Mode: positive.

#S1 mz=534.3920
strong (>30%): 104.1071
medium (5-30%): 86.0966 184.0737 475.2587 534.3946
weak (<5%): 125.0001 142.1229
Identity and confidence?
The ion is C28H57NO6P+. Class: Glycerophospholipids. Confidence 0.99.
Fragment ions: 534.3946 C28H57NO6P+ (precursor); 184.0737 C5H15NO4P+; 104.1071 C5H14NO+; 86.0966 C5H12N+

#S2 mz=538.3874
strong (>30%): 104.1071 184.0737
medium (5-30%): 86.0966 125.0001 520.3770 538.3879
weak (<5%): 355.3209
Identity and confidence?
Lipid: LPC 19:0 (C27H56NO7P, [M+H]+).
Fragment ions: 538.3879 C27H57NO7P+ (precursor); 520.3770 C27H55NO6P+ (H2O lost); 184.0737 C5H15NO4P+; 125.0001 C2H6O4P+; 104.1071 C5H14NO+; 86.0966 C5H12N+

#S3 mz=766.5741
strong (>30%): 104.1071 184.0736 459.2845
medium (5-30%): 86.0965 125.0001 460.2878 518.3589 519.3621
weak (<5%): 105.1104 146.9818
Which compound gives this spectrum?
The ion is C44H81NO7P+. Confidence 0.99.
Fragment ions: 184.0736 C5H15NO4P+; 125.0001 C2H6O4P+; 104.1071 C5H14NO+; 86.0965 C5H12N+

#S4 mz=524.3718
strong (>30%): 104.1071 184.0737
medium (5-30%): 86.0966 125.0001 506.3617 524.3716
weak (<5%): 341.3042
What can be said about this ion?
Fragments are those of a lysophosphatidylcholine. Mass fits LPC 18:0, C26H54NO7P, as [M+H]+.
Fragment ions: 524.3716 C26H55NO7P+ (precursor); 506.3617 C26H53NO6P+ (H2O lost); 184.0737 C5H15NO4P+; 125.0001 C2H6O4P+; 104.1071 C5H14NO+; 86.0966 C5H12N+

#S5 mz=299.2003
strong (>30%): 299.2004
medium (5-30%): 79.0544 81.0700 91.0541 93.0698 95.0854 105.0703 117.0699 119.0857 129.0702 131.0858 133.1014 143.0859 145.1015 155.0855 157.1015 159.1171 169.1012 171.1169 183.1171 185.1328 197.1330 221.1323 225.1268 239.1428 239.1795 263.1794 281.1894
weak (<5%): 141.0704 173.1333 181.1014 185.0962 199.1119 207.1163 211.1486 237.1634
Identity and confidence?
The ion is C20H27O2+. Confidence 1.00.
Fragment ions: 299.2004 C20H27O2+ (precursor); 263.1794 C20H23+ (2 H2O lost); 239.1795 C18H23+ (C2H4O2 lost); 239.1428 C17H19O+ (C3H8O lost); 237.1634 C18H21+ (C2H6O2 lost); 225.1268 C16H17O+ (C4H10O lost); 221.1323 C17H17+ (C3H10O2 lost); 211.1486 C16H19+ (C4H8O2 lost); 199.1119 C14H15O+; 197.1330 C15H17+; 185.1328 C14H17+; 185.0962 C13H13O+; 183.1171 C14H15+; 181.1014 C14H13+; 173.1333 C13H17+; 171.1169 C13H15+; 169.1012 C13H13+; 159.1171 C12H15+; 157.1015 C12H13+; 155.0855 C12H11+; 145.1015 C11H13+; 143.0859 C11H11+; 141.0704 C11H9+; 133.1014 C10H13+; 131.0858 C10H11+; 129.0702 C10H9+; 119.0857 C9H11+; 117.0699 C9H9+; 105.0703 C8H9+; 95.0854 C7H11+; 93.0698 C7H9+; 91.0541 C7H7+; 81.0700 C6H9+; 79.0544 C6H7+

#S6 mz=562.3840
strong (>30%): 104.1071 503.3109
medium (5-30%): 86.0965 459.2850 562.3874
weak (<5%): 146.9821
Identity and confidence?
Ion C27H58NNaO7P+, likely [M+Na]+ of C27H58NO7P; structure open. Confidence 0.99.
Fragment ions: 562.3874 C27H58NNaO7P+ (precursor); 503.3109 C24H49NaO7P+ (C3H9N lost); 459.2850 C22H45NaO6P+; 104.1071 C5H14NO+; 86.0965 C5H12N+

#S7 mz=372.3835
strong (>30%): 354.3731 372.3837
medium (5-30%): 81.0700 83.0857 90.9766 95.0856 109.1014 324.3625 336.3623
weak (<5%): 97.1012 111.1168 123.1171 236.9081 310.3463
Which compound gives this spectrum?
Ion C23H50NO2+, likely [M+H]+ of C23H49NO2; structure open. Confidence 0.97.
Fragment ions: 372.3837 C23H50NO2+ (precursor); 354.3731 C23H48NO+ (H2O lost); 336.3623 C23H46N+ (2 H2O lost); 324.3625 C22H46N+ (CH4O2 lost); 109.1014 C8H13+; 97.1012 C7H13+; 95.0856 C7H11+; 83.0857 C6H11+; 81.0700 C6H9+

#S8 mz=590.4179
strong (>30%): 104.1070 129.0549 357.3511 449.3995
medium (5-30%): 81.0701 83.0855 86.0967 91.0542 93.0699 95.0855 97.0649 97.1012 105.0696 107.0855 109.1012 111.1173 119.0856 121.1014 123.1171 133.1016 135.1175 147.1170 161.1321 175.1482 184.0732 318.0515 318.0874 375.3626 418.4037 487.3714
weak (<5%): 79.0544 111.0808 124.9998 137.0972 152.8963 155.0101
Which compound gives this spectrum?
The ion is C31H61NO7P+. Class: Glycerophospholipids. Confidence 0.99.
Fragment ions: 449.3995 C29H53O3+; 375.3626 C26H47O+; 184.0732 C5H15NO4P+; 175.1482 C13H19+; 161.1321 C12H17+; 155.0101 C3H8O5P+; 147.1170 C11H15+; 135.1175 C10H15+; 133.1016 C10H13+; 129.0549 C6H9O3+; 123.1171 C9H15+; 121.1014 C9H13+; 119.0856 C9H11+; 111.1173 C8H15+; 109.1012 C8H13+; 107.0855 C8H11+; 105.0696 C8H9+; 104.1070 C5H14NO+; 97.1012 C7H13+; 97.0649 C6H9O+; 95.0855 C7H11+; 93.0699 C7H9+; 91.0542 C7H7+; 86.0967 C5H12N+; 83.0855 C6H11+; 81.0701 C6H9+; 79.0544 C6H7+

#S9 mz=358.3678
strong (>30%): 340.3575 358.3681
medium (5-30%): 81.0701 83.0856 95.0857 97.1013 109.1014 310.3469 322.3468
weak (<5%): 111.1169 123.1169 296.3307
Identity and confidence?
Ion C22H48NO2+, likely [M+H]+ of C22H47NO2; structure open. Confidence 0.99.
Fragment ions: 358.3681 C22H48NO2+ (precursor); 340.3575 C22H46NO+ (H2O lost); 322.3468 C22H44N+ (2 H2O lost); 310.3469 C21H44N+ (CH4O2 lost); 109.1014 C8H13+; 97.1013 C7H13+; 95.0857 C7H11+; 83.0856 C6H11+; 81.0701 C6H9+

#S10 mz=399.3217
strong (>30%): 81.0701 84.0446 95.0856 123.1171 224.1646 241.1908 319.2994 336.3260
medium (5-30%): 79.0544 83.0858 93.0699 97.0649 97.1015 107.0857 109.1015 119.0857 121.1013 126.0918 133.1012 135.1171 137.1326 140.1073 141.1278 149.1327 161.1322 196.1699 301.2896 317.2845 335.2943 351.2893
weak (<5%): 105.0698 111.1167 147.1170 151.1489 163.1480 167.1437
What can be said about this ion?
Ion formula probably C22H43N2O4+. Confidence 0.72.
Fragment ions: 241.1908 C13H25N2O2+; 224.1646 C13H22NO2+; 196.1699 C12H22NO+; 167.1437 C11H19O+; 163.1480 C12H19+; 161.1322 C12H17+; 151.1489 C11H19+; 149.1327 C11H17+; 147.1170 C11H15+; 141.1278 C9H17O+; 140.1073 C8H14NO+; 137.1326 C10H17+; 135.1171 C10H15+; 133.1012 C10H13+; 126.0918 C7H12NO+; 123.1171 C9H15+; 121.1013 C9H13+; 119.0857 C9H11+; 109.1015 C8H13+; 107.0857 C8H11+; 105.0698 C8H9+; 97.1015 C7H13+; 97.0649 C6H9O+; 95.0856 C7H11+; 93.0699 C7H9+; 84.0446 C4H6NO+; 83.0858 C6H11+; 81.0701 C6H9+; 79.0544 C6H7+

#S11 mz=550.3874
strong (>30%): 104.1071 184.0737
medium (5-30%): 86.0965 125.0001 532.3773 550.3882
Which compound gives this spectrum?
lysophosphatidylcholine; LPC 20:1; C28H56NO7P; [M+H]+.
Fragment ions: 550.3882 C28H57NO7P+ (precursor); 532.3773 C28H55NO6P+ (H2O lost); 184.0737 C5H15NO4P+; 125.0001 C2H6O4P+; 104.1071 C5H14NO+; 86.0965 C5H12N+

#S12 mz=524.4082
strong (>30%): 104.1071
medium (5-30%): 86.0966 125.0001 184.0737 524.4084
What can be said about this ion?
The ion is C27H59NO6P+. Class: Glycerophospholipids. Confidence 1.00.
Fragment ions: 524.4084 C27H59NO6P+ (precursor); 184.0737 C5H15NO4P+; 125.0001 C2H6O4P+; 104.1071 C5H14NO+; 86.0966 C5H12N+

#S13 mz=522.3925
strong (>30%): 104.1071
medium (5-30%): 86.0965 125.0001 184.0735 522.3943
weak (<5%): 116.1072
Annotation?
Lipid LPC O-19:1 (C27H56NO6P, [M+H]+); chains and positions are not fixed. Confidence 0.95.
Fragment ions: 522.3943 C27H57NO6P+ (precursor); 184.0735 C5H15NO4P+; 125.0001 C2H6O4P+; 104.1071 C5H14NO+; 86.0965 C5H12N+

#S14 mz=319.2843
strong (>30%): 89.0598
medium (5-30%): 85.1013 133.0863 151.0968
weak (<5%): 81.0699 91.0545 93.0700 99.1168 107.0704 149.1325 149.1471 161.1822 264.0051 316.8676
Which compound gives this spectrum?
Tentative: Triethylene Glycol Monododecyl Ether (C18H38O4, [M+H]+), O(CCOCCO)CCOCCCCCCCCCCCC, or a close isomer. Branching and double-bond position are not determined by this spectrum. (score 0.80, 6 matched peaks).
Fragment ions: 151.0968 C6H15O4+; 107.0704 C4H11O3+; 99.1168 C7H15+; 85.1013 C6H13+

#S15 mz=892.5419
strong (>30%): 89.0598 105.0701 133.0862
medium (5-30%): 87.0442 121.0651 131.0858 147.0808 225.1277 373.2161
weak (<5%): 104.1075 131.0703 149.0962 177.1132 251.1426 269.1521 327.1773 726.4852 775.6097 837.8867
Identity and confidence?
Ion C48H78NO14+, likely [M+NH4]+ of C48H74O14; structure open. Confidence 0.94.
Chance of each structure for C48H74O14 [M+NH4]+: 0.30 CC(c1ccccc1)c1ccc(OCCOCCOCCOCCOCCOCCOCCOCCOCCOCCOCCOCCOCCO)c(C(C)c2ccccc2)c1; 0.70 not listed
Fragment ions: 373.2161 C26H29O2+; 225.1277 C16H17O+; 149.0962 C10H13O+; 147.0808 C10H11O+; 131.0858 C10H11+; 121.0651 C8H9O+; 105.0701 C8H9+; 87.0442 C4H7O2+

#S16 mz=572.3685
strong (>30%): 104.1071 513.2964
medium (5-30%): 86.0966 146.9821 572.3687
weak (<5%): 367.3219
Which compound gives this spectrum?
Ion C28H56NNaO7P+, likely [M+Na]+ of C28H56NO7P; structure open. Class: Glycerophospholipids. Confidence 0.99.
Fragment ions: 572.3687 C28H56NNaO7P+ (precursor); 513.2964 C25H47NaO7P+ (C3H9N lost); 367.3219 C23H43O3+; 146.9821 C2H5NaO4P+; 104.1071 C5H14NO+; 86.0966 C5H12N+

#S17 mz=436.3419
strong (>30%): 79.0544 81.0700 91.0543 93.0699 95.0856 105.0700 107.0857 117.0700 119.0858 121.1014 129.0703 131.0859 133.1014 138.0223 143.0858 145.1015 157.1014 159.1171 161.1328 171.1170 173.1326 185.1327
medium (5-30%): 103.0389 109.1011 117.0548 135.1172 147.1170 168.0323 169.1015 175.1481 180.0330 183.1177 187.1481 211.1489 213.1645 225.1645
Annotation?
The ion is C26H46NO4+. Confidence 0.99.
Fragment ions: 225.1645 C17H21+; 213.1645 C16H21+; 211.1489 C16H19+; 187.1481 C14H19+; 185.1327 C14H17+; 183.1177 C14H15+; 175.1481 C13H19+; 173.1326 C13H17+; 171.1170 C13H15+; 169.1015 C13H13+; 161.1328 C12H17+; 159.1171 C12H15+; 157.1014 C12H13+; 147.1170 C11H15+; 145.1015 C11H13+; 143.0858 C11H11+; 135.1172 C10H15+; 133.1014 C10H13+; 131.0859 C10H11+; 129.0703 C10H9+; 121.1014 C9H13+; 119.0858 C9H11+; 117.0700 C9H9+; 117.0548 C5H9O3+; 109.1011 C8H13+; 107.0857 C8H11+; 105.0700 C8H9+; 103.0389 C4H7O3+; 95.0856 C7H11+; 93.0699 C7H9+; 91.0543 C7H7+; 81.0700 C6H9+; 79.0544 C6H7+

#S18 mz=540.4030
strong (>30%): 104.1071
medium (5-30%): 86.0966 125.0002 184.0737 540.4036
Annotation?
The ion is C27H59NO7P+. Confidence 1.00.
Fragment ions: 540.4036 C27H59NO7P+ (precursor); 184.0737 C5H15NO4P+; 125.0002 C2H6O4P+; 104.1071 C5H14NO+; 86.0966 C5H12N+

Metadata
Instrument: Q Exactive
Preparation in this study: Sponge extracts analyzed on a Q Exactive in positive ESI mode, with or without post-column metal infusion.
Method: positive mode, no metal infusion
Material: sponge extract
Dataset: 06102022 QE pos-mode
Keywords: sponge, metal, halogen
Repository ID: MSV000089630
